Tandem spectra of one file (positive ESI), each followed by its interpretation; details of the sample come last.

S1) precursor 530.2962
229.153 -- 100 (C11H21N2O3+); 155.080 -- 51 (C7H11N2O2+); 127.086 -- 30 (C6H11N2O+); 230.155 -- 17; 120.079 -- 12 (C8H10N+); 284.136 -- 8 (C16H18N3O2+); 183.148 -- 5 (C10H19N2O+); 156.082 -- 5
Result: C27H40N5O6+; most likely C27H39N5O6 as [M+H]+. No structure assigned. Estimated probability 0.97. RT = 237 s.
Candidates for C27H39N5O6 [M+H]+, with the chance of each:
CCC(C)C(NC(=O)C1CCCN1C(=O)C(Cc1ccccc1)NC(=O)C1CCCN1C(=O)CN)C(=O)O: 0.49
CC(C)CC(NC(=O)C1CCCN1C(=O)C(Cc1ccccc1)NC(=O)C1CCCN1C(=O)CN)C(=O)O: 0.21
none of these: 0.30

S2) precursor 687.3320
229.153 -- 100; 440.247 -- 42; 217.079 -- 17 (C14H11F2+); 230.156 -- 15; 212.102 -- 14 (C7H11FN7+); 288.116 -- 11; 441.252 -- 10; 343.195 -- 6; 213.115 -- 5 (C6H15F2N4O2+); 647.302 -- 5 (C34H38F3N8O2+ (loss of C3H4)); 534.217 -- 4
Result: Level 4: C37H41F3N8O2 | [M+H]+. RT = 244 s

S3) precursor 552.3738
229.151 -- 100; 211.141 -- 61; 183.147 -- 35 (C10H19N2O+); 230.159 -- 12 (C9H20N5O2+); 184.150 -- 10; 136.074 -- 9 (C8H10NO+); 212.147 -- 6; 552.369 -- 5 (precursor); 86.094 -- 5; 342.229 -- 5 (C12H32N5O6+); 201.118 -- 4; 324.225 -- 4 (C17H30N3O3+)
Result: C28H50N5O6+; most likely C28H49N5O6 as [M+H]+. No structure assigned. Estimated probability 0.94. RT = 252 s.
Candidates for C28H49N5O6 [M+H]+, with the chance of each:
CC(C)CC(N)C(=O)N1CCCC1C(=O)NC(CC(C)C)C(=O)N1CCCC1C(=O)NC(CC(C)C)C(=O)O: 0.33
CCC(C)C(N)C(=O)N1CCCC1C(=O)NC(C(=O)N1CCCC1C(=O)NC(C(=O)O)C(C)CC)C(C)CC (in silico): 0.10
none of these: 0.57

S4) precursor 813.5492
353.246 -- 100 (C24H33O2+); 389.267 -- 58 (C24H37O4+); 371.256 -- 49 (C24H35O3+); 354.249 -- 25; 335.235 -- 23 (C24H31O+); 390.271 -- 14; 372.260 -- 12; 271.167 -- 12 (C18H23O2+); 245.152 -- 6 (C16H21O2+); 336.238 -- 5
Result: The ion is C48H77O10+. Estimated probability 1.00. RT = 308 s

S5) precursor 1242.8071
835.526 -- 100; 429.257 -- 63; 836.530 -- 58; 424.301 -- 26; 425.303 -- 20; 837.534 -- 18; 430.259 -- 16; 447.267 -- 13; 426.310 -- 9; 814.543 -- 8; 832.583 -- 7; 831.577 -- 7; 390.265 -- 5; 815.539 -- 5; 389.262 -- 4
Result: Not annotated. RT = 309 s

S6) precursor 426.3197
355.262 -- 100 (C24H35O2+ (loss of H9NO3)); 356.265 -- 27; 213.164 -- 15; 145.100 -- 14 (C11H13+); 199.147 -- 14 (C15H19+); 245.152 -- 11; 133.100 -- 10 (C10H13+); 227.178 -- 9 (C17H23+); 255.207 -- 9; 159.114 -- 9 (C12H15+); 254.199 -- 7; 337.246 -- 7; 147.114 -- 7; 211.150 -- 7; 227.144 -- 7; 171.115 -- 6 (C13H15+); 185.131 -- 6 (C14H17+); 201.165 -- 5; 241.195 -- 5; 261.183 -- 5; 161.131 -- 5 (C12H17+); 187.147 -- 5 (C14H19+); 173.133 -- 5; 273.185 -- 5; 131.081 -- 5; 373.267 -- 5; 319.240 -- 5; 95.085 -- 4 (C7H11+); 135.115 -- 4 (C10H15+); 183.115 -- 4 (C14H15+); 247.169 -- 4; 229.155 -- 4; 109.099 -- 4 (C8H13+); 181.124 -- 4; 214.169 -- 4
Result: cholic acid, CC(CCC(=O)O)C1CCC2C3C(O)CC4CC(O)CCC4(C)C3CC(O)C12C or a close isomer (C24H40O5, [M+NH4]+). Likely class: Steroids and steroid derivatives. Estimated probability 0.96. RT = 325 s.
Candidates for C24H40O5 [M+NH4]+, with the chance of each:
cholic acid, CC(CCC(=O)O)C1CCC2C3C(O)CC4CC(O)CCC4(C)C3CC(O)C12C: 0.44
Muricholic acid, CC(CCC(=O)O)C1CCC2C3C(O)C(O)C4CC(O)CCC4(C)C3CCC12C: 0.10
CC(CCC(=O)O)C1C(O)CC2C3C(O)CC4CCCCC4(C)C3CC(O)C21C: 0.07
CC(CCC(=O)O)C1CC(O)C2C3CCC4CC(O)CCC4(C)C3C(O)CC12C: 0.05
1,3,12-Trihydroxycholan-24-oic acid, CC(CCC(=O)O)C1CCC2C3CCC4CC(O)CC(O)C4(C)C3CC(O)C12C: 0.04
none of these: 0.30

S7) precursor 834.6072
373.272 -- 100; 355.262 -- 64 (C24H35O2+); 426.320 -- 57 (C24H44NO5+); 374.276 -- 29; 427.323 -- 16; 356.265 -- 16; 391.284 -- 11 (C27H37NO+•); 431.275 -- 9 (C26H39O5+); 817.582 -- 6
Result: The ion is C48H84NO10+. Estimated probability 0.97. RT = 325 s

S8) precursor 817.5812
355.259 -- 100 (C24H35O2+); 373.270 -- 94 (C24H37O3+); 356.263 -- 26; 374.273 -- 25; 391.281 -- 4 (C24H39O4+)
Result: The ion is C48H81O10+. Likely class: Steroids and steroid derivatives. Estimated probability 1.00. RT = 325 s

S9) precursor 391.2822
355.261 -- 100 (C24H35O2+ (loss of 2 H2O)); 213.162 -- 92 (C16H21+); 147.115 -- 44 (C11H15+); 161.130 -- 36 (C12H17+); 159.115 -- 33 (C12H15+); 145.101 -- 32; 185.133 -- 32; 133.099 -- 29 (C10H13+); 171.114 -- 26; 105.068 -- 26 (C8H9+); 173.131 -- 25 (C13H17+); 199.149 -- 21; 215.180 -- 20; 201.160 -- 20; 187.145 -- 20; 356.265 -- 19; 143.086 -- 19; 157.102 -- 18; 95.084 -- 18 (C7H11+); 273.183 -- 17 (C18H25O2+); 214.167 -- 17; 119.083 -- 16 (C9H11+); 241.191 -- 16 (C18H25+); 107.083 -- 15; 121.101 -- 15 (C9H13+); 309.254 -- 15 (C23H33+ (loss of CH6O4)); 191.107 -- 14; 148.117 -- 14; 193.121 -- 14 (C12H17O2+); 261.185 -- 14; 227.176 -- 14 (C17H23+); 227.142 -- 13; 207.136 -- 13 (C13H19O2+); 228.187 -- 12; 245.152 -- 12 (C16H21O2+); 149.020 -- 12
Result: C24H39O4+; most likely C24H38O4 as [M+H]+. No structure assigned. Likely class: Steroids and steroid derivatives. Estimated probability 0.77. RT = 325 s.
Candidates, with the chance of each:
CC(CCC(=O)O)C1CCC2C3CC(=O)C4CC(O)CCC4(C)C3CCC12C as [M+H]+: 0.16
3beta,7beta-Dihydroxychol-5-en-24-oic Acid, CC(CCC(=O)O)C1CCC2C3C(O)C=C4CC(O)CCC4(C)C3CCC12C as [M+H]+: 0.06
Muricholic acid, CC(CCC(=O)O)C1CCC2C3C(O)C(O)C4CC(O)CCC4(C)C3CCC12C as [M+H-H2O]+: 0.04
12alpha-hydroxy-3-oxo-5beta-cholan-24-oate, CC(CCC(=O)O)C1CCC2C3CCC4CC(=O)CCC4(C)C3CC(O)C12C as [M+H]+: 0.04
none of these: 0.70

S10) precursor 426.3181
355.261 -- 100 (C24H35O2+ (loss of H9NO3)); 356.266 -- 26; 213.162 -- 16 (C16H21+); 245.153 -- 12; 145.101 -- 10 (C11H13+); 147.116 -- 10 (C11H15+); 159.116 -- 10 (C12H15+); 199.147 -- 9 (C15H19+); 254.203 -- 9; 227.178 -- 8 (C17H23+); 247.167 -- 8; 185.131 -- 7 (C14H17+); 211.148 -- 7; 273.184 -- 7; 161.130 -- 6 (C12H17+); 133.101 -- 6 (C10H13+); 411.220 -- 6; 337.252 -- 5; 227.144 -- 5; 259.168 -- 5; 187.148 -- 5 (C14H19+); 107.084 -- 5 (C8H11+); 319.238 -- 4; 373.272 -- 4; 261.180 -- 4
Result: Level 3: C24H40O5 | [M+NH4]+ | cholic acid or isomer | CC(CCC(=O)O)C1CCC2C3C(O)CC4CC(O)CCC4(C)C3CC(O)C12C May be an in-source fragment of S7. RT = 327 s

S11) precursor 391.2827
145.100 -- 100 (C11H13+); 309.255 -- 80 (C23H33+ (loss of CH6O4)); 199.146 -- 47 (C15H19+); 149.131 -- 35 (C11H17+); 201.161 -- 35 (C15H21+); 215.178 -- 34 (C16H23+); 159.113 -- 34; 147.115 -- 33 (C11H15+); 213.161 -- 30 (C16H21+); 133.100 -- 29 (C10H13+); 355.260 -- 27 (C24H35O2+ (loss of 2 H2O)); 185.133 -- 26; 107.085 -- 24 (C8H11+); 119.084 -- 24 (C9H11+); 161.129 -- 22; 187.147 -- 22 (C14H19+); 310.262 -- 22; 227.178 -- 20 (C17H23+); 173.130 -- 19 (C13H17+); 337.249 -- 18 (C24H33O+ (loss of 3 H2O)); 171.114 -- 16 (C13H15+); 157.099 -- 15 (C12H13+); 131.084 -- 14 (C10H11+); 175.145 -- 14 (C13H19+); 109.098 -- 13; 143.083 -- 13; 105.069 -- 11 (C8H9+); 319.240 -- 11 (C24H31+ (loss of H8O4)); 261.182 -- 11; 245.155 -- 10; 121.099 -- 10; 150.135 -- 10; 135.113 -- 9; 225.162 -- 9; 247.167 -- 9 (C16H23O2+); 183.114 -- 9 (C14H15+)
Result: [M+H]+, C24H38O4, CC(CCC(=O)O)C1CCC2C3CCC4CC(O)CCC4(C)C3CC(=O)C12C, 12-Ketolithocholic acid [level 2]. RT = 355 s

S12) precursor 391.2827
145.100 -- 100 (C11H13+); 309.255 -- 67 (C23H33+ (loss of CH6O4)); 199.147 -- 49 (C15H19+); 159.116 -- 35 (C12H15+); 201.162 -- 33 (C15H21+); 355.263 -- 30; 149.131 -- 30 (C11H17+); 215.177 -- 26 (C16H23+); 213.163 -- 25 (C16H21+); 133.099 -- 23 (C10H13+); 107.084 -- 23 (C8H11+); 147.116 -- 22 (C11H15+); 121.099 -- 18 (C9H13+); 310.258 -- 17; 185.130 -- 17 (C14H17+); 173.129 -- 17; 105.069 -- 16 (C8H9+); 227.178 -- 16 (C17H23+); 337.250 -- 16 (C24H33O+ (loss of 3 H2O)); 131.084 -- 16 (C10H11+); 187.148 -- 14; 227.142 -- 14; 161.130 -- 13 (C12H17+); 319.240 -- 13 (C24H31+ (loss of H8O4)); 95.084 -- 12 (C7H11+); 171.116 -- 12; 157.100 -- 12 (C12H13+); 245.153 -- 10; 119.085 -- 10 (C9H11+); 135.117 -- 10; 146.104 -- 9; 209.130 -- 8 (C16H17+); 214.163 -- 8; 109.100 -- 8 (C8H13+); 91.052 -- 8; 93.067 -- 7
Result: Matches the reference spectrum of 12-Ketolithocholic acid. Formula C24H38O4, ion [M+H]+, structure CC(CCC(=O)O)C1CCC2C3CCC4CC(O)CCC4(C)C3CC(=O)C12C. RT = 357 s

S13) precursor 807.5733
415.279 -- 100; 416.283 -- 26; 433.290 -- 15; 357.276 -- 5 (C24H37O2+)
Result: The ion is C48H80NaO8+. Likely class: Steroids and steroid derivatives. Estimated probability 0.97. RT = 375 s

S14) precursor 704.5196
184.072 -- 100 (C5H15NO4P+); 563.496 -- 16 (C36H67O4+); 185.073 -- 13; 123.041 -- 7; 359.164 -- 6; 566.548 -- 6 (C36H72NO3+); 181.084 -- 6 (C10H13O3+); 137.055 -- 6; 327.139 -- 6; 606.566 -- 6; 325.154 -- 5; 124.995 -- 5; 390.264 -- 5; 365.194 -- 5; 254.108 -- 5; 459.222 -- 4; 471.227 -- 4
Result: The ion is C38H75NO8P+. Likely class: Glycerophospholipids. Estimated probability 0.99. RT = 524 s

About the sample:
Organism: Mus musculus
Instrument: maXis
Preparation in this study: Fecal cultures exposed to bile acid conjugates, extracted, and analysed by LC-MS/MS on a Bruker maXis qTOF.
Dose: 5 uM
Material: fecal culture
Method: LC-MS maXis
Treatment: Tyr-conjugated bile acid
Study: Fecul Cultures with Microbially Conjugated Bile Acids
Tags: Bile acid
